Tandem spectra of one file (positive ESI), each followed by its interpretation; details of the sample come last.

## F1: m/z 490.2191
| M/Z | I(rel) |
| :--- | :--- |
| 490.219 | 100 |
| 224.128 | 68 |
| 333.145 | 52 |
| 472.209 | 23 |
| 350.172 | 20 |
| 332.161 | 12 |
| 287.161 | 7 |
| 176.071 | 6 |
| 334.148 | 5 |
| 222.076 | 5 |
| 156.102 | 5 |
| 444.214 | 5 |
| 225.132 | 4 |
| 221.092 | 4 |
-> C24H32N3O8+; most likely C24H31N3O8 as [M+H]+. No structure assigned. Retention time: 4.7 min.
Peaks:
490.219 precursor
472.209 C24H30N3O7+ loss of H2O
444.214 C23H30N3O6+ loss of CH2O2
350.172 C17H24N3O5+
333.145 C17H21N2O5+
332.161 C17H22N3O4+
287.161 C13H23N2O5+
224.128 C12H18NO3+
222.076 C11H12NO4+
221.092 C11H13N2O3+
176.071 C10H10NO2+
156.102 C8H14NO2+

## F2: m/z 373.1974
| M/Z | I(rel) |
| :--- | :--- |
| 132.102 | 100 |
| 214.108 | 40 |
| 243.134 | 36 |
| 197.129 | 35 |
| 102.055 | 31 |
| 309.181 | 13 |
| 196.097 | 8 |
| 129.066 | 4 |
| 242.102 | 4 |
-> C17H29N2O7+; most likely C17H28N2O7 as [M+H]+. No structure assigned. Retention time: 4.8 min.
Peaks:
309.181 C16H25N2O4+ loss of CH2O2 + H2O
243.134 C11H19N2O4+
242.102 C11H16NO5+
214.108 C10H16NO4+
197.129 C10H17N2O2+
196.097 C10H14NO3+
132.102 C6H14NO2+
129.066 C5H9N2O2+
102.055 C4H8NO2+

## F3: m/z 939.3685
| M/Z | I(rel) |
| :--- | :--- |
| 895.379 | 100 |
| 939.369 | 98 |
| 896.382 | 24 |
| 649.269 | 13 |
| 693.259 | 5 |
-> Unknown. Retention time: 4.8 min.

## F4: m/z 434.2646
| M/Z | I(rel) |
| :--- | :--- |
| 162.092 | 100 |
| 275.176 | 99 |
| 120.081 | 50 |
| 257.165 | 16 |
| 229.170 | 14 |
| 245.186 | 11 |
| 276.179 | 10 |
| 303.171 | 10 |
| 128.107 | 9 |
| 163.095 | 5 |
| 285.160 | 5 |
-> C23H36N3O5+; most likely C23H35N3O5 as [M+H]+. No structure assigned. Retention time: 4.9 min.
Peaks:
303.171 C17H23N2O3+
285.160 C17H21N2O2+
275.176 C16H23N2O2+
257.165 C16H21N2O+
245.186 C12H25N2O3+
229.170 C15H21N2+
162.092 C10H12NO+
128.107 C7H14NO+

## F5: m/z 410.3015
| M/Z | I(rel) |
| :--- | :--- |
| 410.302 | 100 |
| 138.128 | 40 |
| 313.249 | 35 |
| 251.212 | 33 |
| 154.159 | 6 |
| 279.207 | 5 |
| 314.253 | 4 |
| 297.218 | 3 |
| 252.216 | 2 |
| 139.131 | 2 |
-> C22H40N3O4+; most likely C22H39N3O4 as [M+H]+. No structure assigned. Retention time: 5.0 min.
Peaks:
410.302 precursor
313.249 C17H33N2O3+ loss of C5H7NO
297.218 C16H29N2O3+
279.207 C16H27N2O2+
251.212 C15H27N2O+
154.159 C10H20N+
138.128 C9H16N+

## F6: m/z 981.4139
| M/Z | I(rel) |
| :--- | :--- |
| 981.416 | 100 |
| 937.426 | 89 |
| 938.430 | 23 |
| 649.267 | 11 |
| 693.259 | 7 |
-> No annotation. Retention time: 5.7 min.

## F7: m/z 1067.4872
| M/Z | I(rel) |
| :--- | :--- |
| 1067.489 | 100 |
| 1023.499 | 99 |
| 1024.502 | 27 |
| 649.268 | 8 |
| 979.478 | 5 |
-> Unknown. Retention time: 6.6 min.

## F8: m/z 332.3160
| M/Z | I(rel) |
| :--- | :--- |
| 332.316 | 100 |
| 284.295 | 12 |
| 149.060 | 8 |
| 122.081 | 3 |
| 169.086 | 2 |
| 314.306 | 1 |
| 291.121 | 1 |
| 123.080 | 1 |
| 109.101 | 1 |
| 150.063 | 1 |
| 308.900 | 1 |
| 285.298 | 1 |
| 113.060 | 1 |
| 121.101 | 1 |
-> Ion formula probably C19H42NO3+. Retention time: 6.9 min.
Peaks:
332.316 precursor
314.306 C19H40NO2+ loss of H2O
284.295 C18H38NO+ loss of CH4O2
123.080 C8H11O+
122.081 C4H12NO3+
121.101 C9H13+
113.060 C6H9O2+
109.101 C8H13+

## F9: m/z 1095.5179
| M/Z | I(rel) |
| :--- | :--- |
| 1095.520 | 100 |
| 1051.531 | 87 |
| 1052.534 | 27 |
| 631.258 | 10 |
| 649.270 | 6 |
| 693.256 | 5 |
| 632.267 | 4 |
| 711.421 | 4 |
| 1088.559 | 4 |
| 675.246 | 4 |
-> No annotation. Retention time: 7.1 min.

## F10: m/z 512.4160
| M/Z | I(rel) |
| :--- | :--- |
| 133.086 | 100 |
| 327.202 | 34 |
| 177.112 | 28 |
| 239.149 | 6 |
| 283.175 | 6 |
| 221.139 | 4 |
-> C26H58NO8+; most likely C26H54O8 as [M+NH4]+. No structure assigned. Retention time: 7.8 min.
Peaks:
327.202 C14H31O8+
283.175 C12H27O7+
239.149 C10H23O6+
221.139 C10H21O5+
177.112 C8H17O4+
133.086 C6H13O3+
Ranked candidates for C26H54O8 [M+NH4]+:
Dodecylheptaglycol, CCCCCCCCCCCCOCCOCCOCCOCCOCCOCCOCCO 0.38
CCCCCCCCCCC(C)OCCOCCOCCOCCOCCOCCOCCO (in silico) 0.04
CCCCCCCC(CCCC)OCCOCCOCCOCCOCCOCCOCCO 0.04
other 0.54

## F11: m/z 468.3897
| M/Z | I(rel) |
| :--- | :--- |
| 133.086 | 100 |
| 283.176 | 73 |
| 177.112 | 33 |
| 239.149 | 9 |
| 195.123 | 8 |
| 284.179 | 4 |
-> C24H54NO7+; most likely C24H50O7 as [M+NH4]+. No structure assigned. Retention time: 7.8 min.
Peaks:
283.176 C12H27O7+
239.149 C10H23O6+
195.123 C8H19O5+
Ranked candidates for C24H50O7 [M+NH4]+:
Hexaethylene glycol monododecyl ether, CCCCCCCCCCCCOCCOCCOCCOCCOCCOCCO 0.30
CCCCCCCCCCC(C)OCCOCCOCCOCCOCCOCCO (in silico) 0.07
CC(C)CC(C)CC(CC(C)C)OCCOCCOCCOCCOCCOCCO 0.07
other 0.56

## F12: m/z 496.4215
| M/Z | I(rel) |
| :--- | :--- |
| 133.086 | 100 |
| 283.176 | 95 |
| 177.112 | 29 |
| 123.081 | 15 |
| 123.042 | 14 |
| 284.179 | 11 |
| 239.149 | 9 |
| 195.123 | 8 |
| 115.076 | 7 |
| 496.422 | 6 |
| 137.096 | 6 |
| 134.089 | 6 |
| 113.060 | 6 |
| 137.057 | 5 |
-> C26H58NO7+; most likely C26H54O7 as [M+NH4]+. No structure assigned. Retention time: 7.8 min.
Peaks:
496.422 precursor
283.176 C12H27O7+
239.149 C10H23O6+
195.123 C8H19O5+
137.096 C9H13O+
123.081 C8H11O+
115.076 C6H11O2+
113.060 C6H9O2+
Ranked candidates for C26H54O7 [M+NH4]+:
3,6,9,12,15,18-Hexaoxadotriacontan-1-ol, CCCCCCCCCCCCCCOCCOCCOCCOCCOCCOCCO 0.43
CCCCCCCCCCCCC(C)OCCOCCOCCOCCOCCOCCO (in silico) 0.07
other 0.50

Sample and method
Source: Mycolicibacterium sp. BK607
MS platform: Q Exactive
Study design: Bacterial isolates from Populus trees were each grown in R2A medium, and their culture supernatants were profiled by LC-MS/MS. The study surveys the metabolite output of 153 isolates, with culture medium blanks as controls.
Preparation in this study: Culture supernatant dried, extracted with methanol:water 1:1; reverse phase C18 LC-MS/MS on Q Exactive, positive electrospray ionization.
Sample: medium: R2A; strain: Mycolicibacterium sp. BK607; material: culture supernatant; extract: methanol-water (1:1); method: C18 reverse phase, positive mode, Q Exactive
Title: Populus trees 153 microbial isolates
